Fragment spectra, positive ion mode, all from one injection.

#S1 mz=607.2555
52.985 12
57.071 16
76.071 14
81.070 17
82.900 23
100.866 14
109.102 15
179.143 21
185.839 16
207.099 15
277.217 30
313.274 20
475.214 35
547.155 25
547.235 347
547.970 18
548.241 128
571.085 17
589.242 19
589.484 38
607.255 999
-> Likely formula C35H34N4O6 ([M+H]+, ion C35H35N4O6+). Retention time: 7.4 min.
Structure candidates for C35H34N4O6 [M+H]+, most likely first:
- Harderoporphyrin, C=CC1=C(C)C2=CC3=NC(=CC4=NC(=CC5=NC(=CC1=N2)C(C)=C5CCC(=O)O)C(C)=C4CCC(=O)O)C(CCC(=O)O)=C3C: 0.34
- C=CC1=C(C)C2=NC1=CC1=NC(=CC3=NC(=CC4=NC(=C2)C(CCC(=O)O)=C4C)C(C)=C3CCC(=O)O)C(CCC(=O)O)=C1C (in silico): 0.04
- other: 0.62
Peaks:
- 607.255: C35H35N4O6+ (precursor)
- 548.241: C33H32N4O4+•
- 547.235: C33H31N4O4+ loss of C2H4O2
- 475.214: C30H27N4O2+ loss of C5H8O4
- 109.102: C8H13+
- 81.070: C6H9+
- 57.071: C4H9+

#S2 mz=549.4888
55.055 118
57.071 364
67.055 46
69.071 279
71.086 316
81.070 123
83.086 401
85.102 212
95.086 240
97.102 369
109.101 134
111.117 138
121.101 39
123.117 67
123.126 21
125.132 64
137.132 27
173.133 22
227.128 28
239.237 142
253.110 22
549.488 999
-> Composition C35H65O4+; not identified further. Retention time: 7.4 min.
Peaks:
- 549.488: C35H65O4+ (precursor)
- 239.237: C16H31O+
- 227.128: C12H19O4+
- 173.133: C13H17+
- 137.132: C10H17+
- 125.132: C9H17+
- 121.101: C9H13+
- 111.117: C8H15+
- 109.101: C8H13+
- 97.102: C7H13+
- 95.086: C7H11+
- 85.102: C6H13+
- 83.086: C6H11+
- 81.070: C6H9+
- 71.086: C5H11+
- 69.071: C5H9+
- 67.055: C5H7+
- 57.071: C4H9+
- 55.055: C4H7+

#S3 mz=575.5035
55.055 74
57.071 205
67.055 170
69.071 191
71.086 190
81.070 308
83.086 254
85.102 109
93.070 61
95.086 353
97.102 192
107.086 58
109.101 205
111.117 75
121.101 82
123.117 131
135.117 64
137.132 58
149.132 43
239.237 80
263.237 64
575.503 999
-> Likely formula C37H68O5 ([M+H-H2O]+, ion C37H67O4+). Retention time: 7.4 min.
Peaks:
- 575.503: C37H67O4+ (precursor)
- 263.237: C18H31O+
- 239.237: C16H31O+
- 149.132: C11H17+
- 137.132: C10H17+
- 135.117: C10H15+
- 121.101: C9H13+
- 111.117: C8H15+
- 109.101: C8H13+
- 107.086: C8H11+
- 97.102: C7H13+
- 95.086: C7H11+
- 93.070: C7H9+
- 85.102: C6H13+
- 83.086: C6H11+
- 81.070: C6H9+
- 71.086: C5H11+
- 69.071: C5H9+
- 67.055: C5H7+
- 57.071: C4H9+
- 55.055: C4H7+

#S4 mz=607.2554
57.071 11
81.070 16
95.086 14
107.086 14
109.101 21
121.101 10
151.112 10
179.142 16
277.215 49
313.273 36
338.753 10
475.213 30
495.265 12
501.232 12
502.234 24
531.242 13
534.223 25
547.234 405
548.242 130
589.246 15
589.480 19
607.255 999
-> Likely formula C35H34N4O6 ([M+H]+, ion C35H35N4O6+). Retention time: 7.4 min.
Structure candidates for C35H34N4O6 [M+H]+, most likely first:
- Harderoporphyrin, C=CC1=C(C)C2=CC3=NC(=CC4=NC(=CC5=NC(=CC1=N2)C(C)=C5CCC(=O)O)C(C)=C4CCC(=O)O)C(CCC(=O)O)=C3C: 0.34
- C=CC1=C(C)C2=NC1=CC1=NC(=CC3=NC(=CC4=NC(=C2)C(CCC(=O)O)=C4C)C(C)=C3CCC(=O)O)C(CCC(=O)O)=C1C (in silico): 0.04
- other: 0.62
Peaks:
- 607.255: C35H35N4O6+ (precursor)
- 547.234: C33H31N4O4+ loss of C2H4O2
- 502.234: C29H32N3O5+ loss of C6H3NO
- 109.101: C8H13+

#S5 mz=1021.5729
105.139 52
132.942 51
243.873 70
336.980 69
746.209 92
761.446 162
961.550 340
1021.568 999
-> Not annotated. Retention time: 7.4 min.

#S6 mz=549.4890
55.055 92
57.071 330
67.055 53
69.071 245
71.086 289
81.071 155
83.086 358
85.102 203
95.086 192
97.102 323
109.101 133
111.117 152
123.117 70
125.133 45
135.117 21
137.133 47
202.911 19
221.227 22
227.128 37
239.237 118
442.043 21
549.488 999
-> Composition C35H65O4+; not identified further. Retention time: 7.4 min.
Peaks:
- 549.488: C35H65O4+ (precursor)
- 239.237: C16H31O+
- 227.128: C12H19O4+
- 221.227: C16H29+
- 137.133: C10H17+
- 135.117: C10H15+
- 125.133: C9H17+
- 111.117: C8H15+
- 109.101: C8H13+
- 97.102: C7H13+
- 95.086: C7H11+
- 85.102: C6H13+
- 83.086: C6H11+
- 81.071: C6H9+
- 71.086: C5H11+
- 69.071: C5H9+
- 67.055: C5H7+
- 57.071: C4H9+
- 55.055: C4H7+

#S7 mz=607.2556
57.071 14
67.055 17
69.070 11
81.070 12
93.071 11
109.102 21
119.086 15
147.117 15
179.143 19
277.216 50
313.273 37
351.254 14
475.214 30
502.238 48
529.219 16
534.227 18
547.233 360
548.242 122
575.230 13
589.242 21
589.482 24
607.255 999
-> Likely formula C35H34N4O6 ([M+H]+, ion C35H35N4O6+). Class: Tetrapyrroles and derivatives. Retention time: 7.4 min.
Structure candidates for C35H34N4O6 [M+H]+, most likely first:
- Harderoporphyrin, C=CC1=C(C)C2=CC3=NC(=CC4=NC(=CC5=NC(=CC1=N2)C(C)=C5CCC(=O)O)C(C)=C4CCC(=O)O)C(CCC(=O)O)=C3C: 0.34
- C=CC1=C(C)C2=NC1=CC1=NC(=CC3=NC(=CC4=NC(=C2)C(CCC(=O)O)=C4C)C(C)=C3CCC(=O)O)C(CCC(=O)O)=C1C (in silico): 0.04
- other: 0.62
Peaks:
- 607.255: C35H35N4O6+ (precursor)
- 547.233: C33H31N4O4+ loss of C2H4O2
- 534.227: C34H32NO5+ loss of CH3N3O
- 475.214: C30H27N4O2+ loss of C5H8O4
- 179.143: C12H19O+
- 147.117: C11H15+
- 119.086: C9H11+
- 109.102: C8H13+
- 67.055: C5H7+

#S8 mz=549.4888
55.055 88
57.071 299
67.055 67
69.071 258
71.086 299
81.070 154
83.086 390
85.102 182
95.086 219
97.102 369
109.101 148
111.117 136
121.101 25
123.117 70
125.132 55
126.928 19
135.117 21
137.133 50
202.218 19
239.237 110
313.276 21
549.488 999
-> Composition C35H65O4+; not identified further. Retention time: 7.4 min.
Peaks:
- 549.488: C35H65O4+ (precursor)
- 313.276: C19H37O3+
- 239.237: C16H31O+
- 137.133: C10H17+
- 135.117: C10H15+
- 125.132: C9H17+
- 121.101: C9H13+
- 111.117: C8H15+
- 109.101: C8H13+
- 97.102: C7H13+
- 95.086: C7H11+
- 85.102: C6H13+
- 83.086: C6H11+
- 81.070: C6H9+
- 71.086: C5H11+
- 69.071: C5H9+
- 67.055: C5H7+
- 57.071: C4H9+
- 55.055: C4H7+

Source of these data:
Organism or sample type: Astragalus canadensis
Acquired on: Orbitrap Fusion
Sample metadata: setting: botanical garden, adult live plants
Project: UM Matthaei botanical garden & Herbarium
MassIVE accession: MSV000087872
